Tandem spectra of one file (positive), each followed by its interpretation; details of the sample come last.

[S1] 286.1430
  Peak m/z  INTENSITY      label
   170.096          2 C12H12N+
   182.096          5 C13H12N+
   183.104          3 C13H13N+•
   197.119         10 C14H15N+•
   198.125          3
   212.107          4 C14H14NO+ (loss of C3H6O2)
   212.143          9 C15H18N+ (loss of C2H2O3)
   218.081          2 C12H12NO3+ (loss of C5H8)
   225.114          6 C15H15NO+•
   227.129          3
   240.138          6 C16H18NO+ (loss of CH2O2)
   242.081          4 C14H12NO3+ (loss of C3H8)
   271.120          5 C16H17NO3+•
   286.143        100 C17H20NO3+ precursor
Identity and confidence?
The ion is C17H20NO3+. tR 6.0 min.

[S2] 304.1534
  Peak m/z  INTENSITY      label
   176.106          3
   200.107          5 C13H14NO+
   212.143          2
   215.129          3
   216.138          7 C14H18NO+ (loss of C3H4O3)
   230.153          5 C15H20NO+ (loss of C2H2O3)
   240.138          3
   243.124          6
   257.129          3
   258.148         93 C16H20NO2+ (loss of CH2O2)
   259.152         15
   285.123          4
   302.175          3
   304.153        100 C17H22NO4+ precursor
Which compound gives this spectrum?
Ion C17H22NO4+, likely [M+H]+ of C17H21NO4; structure open. tR 6.1 min.

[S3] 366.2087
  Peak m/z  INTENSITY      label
   105.037         11  C4H9OS+
   105.070          5    C8H9+
   106.065          5   C7H8N+
   138.128          4  C9H16N+
   150.127         11 C10H16N+
   173.132          9  C13H17+
   185.132          8  C14H17+
   209.140          4 C12H19NO2+•
   242.190          5 C17H24N+
   244.206          6 C17H26N+
   274.179          4 C17H24NO2+ (loss of C3H8OS)
   302.211         39 C19H28NO2+ (loss of CH4OS)
   303.215          8
   366.209        100 C20H32NO3S+ precursor
What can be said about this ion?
Tentative composition C20H32NO3S+. tR 6.1 min.

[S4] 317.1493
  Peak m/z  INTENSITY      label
   134.060         31  C8H8NO+
   148.076         85 C9H10NO+
   166.086         72 C9H12NO2+
   171.116         24  C13H15+
   176.071         20 C10H10NO2+
   194.081        100 C10H12NO3+
   199.111         17 C14H15O+
   256.133         20 C16H18NO2+ (loss of CH3NO2)
   271.143         24 C16H19N2O2+ (loss of CH2O2)
   274.145         21 C16H20NO3+ (loss of HNCO)
   283.167         24
   286.143         18
   299.139         41 C17H19N2O3+ (loss of H2O)
   302.137         18
What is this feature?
Ion C17H21N2O4+, likely [M+H]+ of C17H20N2O4; structure open. tR 6.1 min.

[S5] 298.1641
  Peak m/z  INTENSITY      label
    76.040         13 C2H6NO2+
    93.070         46    C7H9+
   107.085         19   C8H11+
   135.116         82
   139.075         11 C8H11O2+
   159.117         12  C12H15+
   177.127         21 C12H17O+
   195.137         16 C12H19O2+
   205.122         20 C13H17O2+ (loss of C2H7NO3)
   223.133         17 C13H19O3+ (loss of C2H5NO2)
   252.159         51 C14H22NO3+ (loss of CH2O2)
   262.143         31 C15H20NO3+ (loss of 2 H2O)
   280.154        100 C15H22NO4+ (loss of H2O)
   281.157         17
What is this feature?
Ion C15H24NO5+, likely [M+H]+ of C15H23NO5; structure open. Class: Carboxylic acids and derivatives. tR 6.1 min.

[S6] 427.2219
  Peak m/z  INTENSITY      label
   135.116          7
   176.069          5
   204.064          6
   220.060          8 C11H10NO4+
   230.080          4 C13H12NO3+
   245.092          7 C13H13N2O3+
   247.107         10 C13H15N2O3+
   248.055         29 C12H10NO5+
   338.210          7 C22H28NO2+ (loss of C2H3NO3)
   355.236          4
   366.207          6 C23H28NO3+ (loss of CH3NO2)
   383.232          7 C23H31N2O3+ (loss of CO2)
   384.180         14 C22H26NO5+ (loss of C2H5N)
   427.222        100 C24H31N2O5+ precursor
Which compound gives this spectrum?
Ion C24H31N2O5+, likely [M+H]+ of C24H30N2O5; structure open. tR 6.1 min.

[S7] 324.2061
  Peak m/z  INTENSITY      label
    93.070          5    C7H9+
    95.060         24  C5H7N2+
   121.100          3
   135.116          5
   138.090          4 C8H12NO+
   154.049          4
   185.132          5  C14H17+
   213.126          6
   230.153          9 C15H20NO+ (loss of C5H6N2)
   242.153          4 C16H20NO+ (loss of C4H6N2)
   288.158          8
   306.169          6
   322.166          3
   324.206        100 C20H26N3O+ precursor
Which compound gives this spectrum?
The ion is C20H26N3O+. tR 6.2 min.

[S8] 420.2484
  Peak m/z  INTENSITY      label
   141.065         12 C6H9N2O2+
   185.132         17  C14H17+
   213.126          7 C15H17O+
   230.153          6 C15H20NO+
   242.153          5 C16H20NO+
   245.154          7 C16H21O2+
   262.179          9 C16H24NO2+
   274.179         10 C17H24NO2+
   375.228          5 C21H31N2O4+ (loss of CH3NO)
   388.222         15 C21H30N3O4+ (loss of CH4O)
   389.226          4
   402.238        100 C22H32N3O4+ (loss of H2O)
   403.242         25
   420.248         14 C22H34N3O5+ precursor
Annotation?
Ion C22H34N3O5+, likely [M+H]+ of C22H33N3O5; structure open. tR 6.2 min.

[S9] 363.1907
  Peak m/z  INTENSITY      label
    93.070          3    C7H9+
   109.065          3   C7H9O+
   121.101          8
   148.075          7 C9H10NO+
   161.132          5  C12H17+
   166.086          4 C9H12NO2+
   185.132          4  C14H17+
   194.081          8 C10H12NO3+
   195.088          4 C10H13NO3+•
   203.143          4 C14H19O+
   231.137          7 C15H19O2+
   288.159         10 C17H22NO3+ (loss of C2H5NO2)
   345.181          6 C19H25N2O4+ (loss of H2O)
   363.191        100 C19H27N2O5+ precursor
Which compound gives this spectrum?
Tentative composition C19H27N2O5+. tR 6.3 min.
Possible structures for C19H26N2O5 [M+H]+ (probability): 15% Saussureamine C, C=C1CCC2C(CNC(CC(N)=O)C(=O)O)C(=O)OC2C2C(=C)CCC12; 85% other

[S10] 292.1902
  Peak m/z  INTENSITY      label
    81.034          3   C5H5O+
   105.070          4    C8H9+
   107.086          3   C8H11+
   110.060          5  C6H8NO+
   128.070          3 C6H10NO2+
   131.085          5  C10H11+
   135.117          3
   138.055          9 C7H8NO2+
   156.065          9 C7H10NO3+
   157.101          3  C12H13+
   173.132         15  C13H17+
   217.169          4
   274.179          6 C17H24NO2+ (loss of H2O)
   292.190        100 C17H26NO3+ precursor
Which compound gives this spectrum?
Ion C17H26NO3+, likely [M+H]+ of C17H25NO3; structure open. tR 6.4 min.

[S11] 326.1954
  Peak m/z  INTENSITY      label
    93.070         48    C7H9+
   105.070         20    C8H9+
   107.085         19   C8H11+
   131.085         20  C10H11+
   133.101         45  C10H13+
   135.116        100
   173.132         23  C13H17+
   191.143         28 C13H19O+
   219.137         16
   237.148         45 C14H21O3+ (loss of C3H7NO2)
   248.164         25 C15H22NO2+ (loss of C2H6O3)
   276.159         40 C16H22NO3+ (loss of CH6O2)
   308.185         73 C17H26NO4+ (loss of H2O)
   324.253         23
What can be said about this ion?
The ion is C17H28NO5+. tR 6.4 min.

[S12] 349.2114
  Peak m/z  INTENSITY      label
   105.069          4    C8H9+
   119.085          4   C9H11+
   121.101         13
   161.132          7  C12H17+
   185.132          4  C14H17+
   203.143          4 C14H19O+
   231.138          4 C15H19O2+
   246.184          7 C16H24NO+
   274.179         10 C17H24NO2+ (loss of C2H5NO2)
   288.159          4 C17H22NO3+ (loss of C2H7NO)
   331.201          4 C19H27N2O3+ (loss of H2O)
   334.164          6
   347.196          5
   349.212        100 C19H29N2O4+ precursor
Identity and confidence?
Level 4: C19H28N2O4 | [M+H]+. tR 6.5 min.

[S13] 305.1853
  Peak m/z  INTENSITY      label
    93.070          3    C7H9+
    95.086          3   C7H11+
   121.101         13
   123.055          3 C6H7N2O+
   137.132          4  C10H17+
   145.101          2  C11H13+
   161.132          3  C12H17+
   169.061          3 C7H9N2O3+
   185.132          3  C14H17+
   203.143          4 C14H19O+
   231.138          3 C15H19O2+ (loss of C2H6N2O)
   246.148          3 C15H20NO2+ (loss of C2H5NO)
   288.159          5 C17H22NO3+ (loss of NH3)
   305.185        100 C17H25N2O3+ precursor
Best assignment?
Ion C17H25N2O3+, likely [M+H]+ of C17H24N2O3; structure open. tR 6.5 min.

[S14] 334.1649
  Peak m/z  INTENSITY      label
    93.070          9    C7H9+
   105.070          6    C8H9+
   107.085         12   C8H11+
   135.117         67
   136.039          5 C7H6NO2+
   136.120          8
   185.132          6  C14H17+
   186.092          6 C12H12NO+
   256.134          6 C16H18NO2+ (loss of C2H6O3)
   288.158         17 C17H22NO3+ (loss of CH2O2)
   302.138         26 C17H20NO4+ (loss of CH4O)
   316.154          7 C18H22NO4+ (loss of H2O)
   332.227          7
   334.163        100 C18H24NO5+ precursor
What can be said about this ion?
The ion is C18H24NO5+. tR 6.5 min.

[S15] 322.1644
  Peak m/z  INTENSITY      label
    95.061         13
   105.070         14    C8H9+
   121.101         17
   145.101         13  C11H13+
   159.117         42  C12H15+
   187.111         22 C13H15O+
   201.127         18 C14H17O+
   219.138         13 C14H19O2+
   229.122         13 C15H17O2+ (loss of C2H7NO3)
   230.153         13 C15H20NO+ (loss of C2H4O4)
   247.132         13 C15H19O3+ (loss of C2H5NO2)
   262.144         13 C15H20NO3+ (loss of C2H4O2)
   304.155         34 C17H22NO4+ (loss of H2O)
   322.165        100 C17H24NO5+ precursor
Identity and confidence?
The ion is C17H24NO5+. tR 6.7 min.

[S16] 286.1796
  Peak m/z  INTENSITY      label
   165.078          4 C9H11NO2+•
   179.094          5 C10H13NO2+•
   192.102          7 C11H14NO2+ (loss of C7H10)
   195.104          6 C14H13N+•
   203.094          6 C12H13NO2+•
   210.127          5 C15H16N+ (loss of C3H8O2)
   216.102          4 C13H14NO2+ (loss of C5H10)
   238.123          4 C16H16NO+ (loss of C2H8O)
   256.133         14 C16H18NO2+ (loss of C2H6)
   257.136          3
   270.149         10 C17H20NO2+ (loss of CH4)
   271.156          7 C17H21NO2+•
   272.201          5
   286.180        100 C18H24NO2+ precursor
Best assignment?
The ion is C18H24NO2+. tR 6.7 min.

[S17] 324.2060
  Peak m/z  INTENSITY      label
    95.060         56  C5H7N2+
   105.070          5    C8H9+
   107.085          4   C8H11+
   112.087          6 C5H10N3+
   147.116          9  C11H15+
   185.132          5  C14H17+
   190.097          6 C10H12N3O+
   202.133          5 C12H16N3+
   213.127          9 C15H17O+
   230.154         17 C15H20NO+ (loss of C5H6N2)
   232.169         11 C15H22NO+ (loss of C5H4N2)
   244.169         10 C16H22NO+ (loss of C4H4N2)
   308.212         49
   324.206        100 C20H26N3O+ precursor
Annotation?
Tentative composition C20H26N3O+. tR 6.8 min.

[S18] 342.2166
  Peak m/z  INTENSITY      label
    95.060         14  C5H7N2+
   112.087          3
   121.101          8
   138.091          2
   185.132          3
   213.127          6 C15H17O+
   230.154          8 C15H20NO+
   231.136          2
   242.153          2
   324.206        100 C20H26N3O+ (loss of H2O)
   325.210         21
   326.213          2
   342.217          8 C20H28N3O2+ precursor
Which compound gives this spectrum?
Ion C20H28N3O2+, likely [M+H]+ of C20H27N3O2; structure open. tR 6.8 min.

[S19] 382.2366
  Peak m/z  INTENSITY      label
    93.070          4    C7H9+
   105.070          3    C8H9+
   107.049          4   C7H7O+
   119.085          3   C9H11+
   121.065         27   C8H9O+
   122.067          3
   136.076          3 C8H10NO+
   173.132          6  C13H17+
   185.132          3  C14H17+
   230.153          4 C15H20NO+
   262.179          4 C16H24NO2+
   379.269          6
   380.273         18
   382.237        100 C24H32NO3+ precursor
Identity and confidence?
The ion is C24H32NO3+. tR 6.8 min.

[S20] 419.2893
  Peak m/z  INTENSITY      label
   121.101         18
   177.088          5
   203.143         14 C14H19O+
   230.154          6 C15H20NO+
   231.138         11 C15H19O2+
   242.154         13 C16H20NO+
   298.216         24 C20H28NO+
   314.211         28 C20H28NO2+
   315.215          6
   324.195          8 C21H26NO2+ (loss of C3H13NO2)
   342.206          6 C21H28NO3+ (loss of C3H11NO)
   401.279         85 C24H37N2O3+ (loss of H2O)
   402.283         22
   419.290        100 C24H39N2O4+ precursor
What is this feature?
The ion is C24H39N2O4+. tR 6.8 min.

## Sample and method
Sample origin: Dysidea (sponge)
Study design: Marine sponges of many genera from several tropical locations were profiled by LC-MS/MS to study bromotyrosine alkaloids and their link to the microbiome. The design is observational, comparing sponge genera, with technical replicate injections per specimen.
Method: C18 reversed phase, positive ESI, Bruker ImpactII Qq-TOF
Setting: Solomon Islands
Extract: dichloromethane-methanol (1:1)
Material: frozen sponge tissue
Study: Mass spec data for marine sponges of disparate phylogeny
Keywords: Marine sponge, Natural products
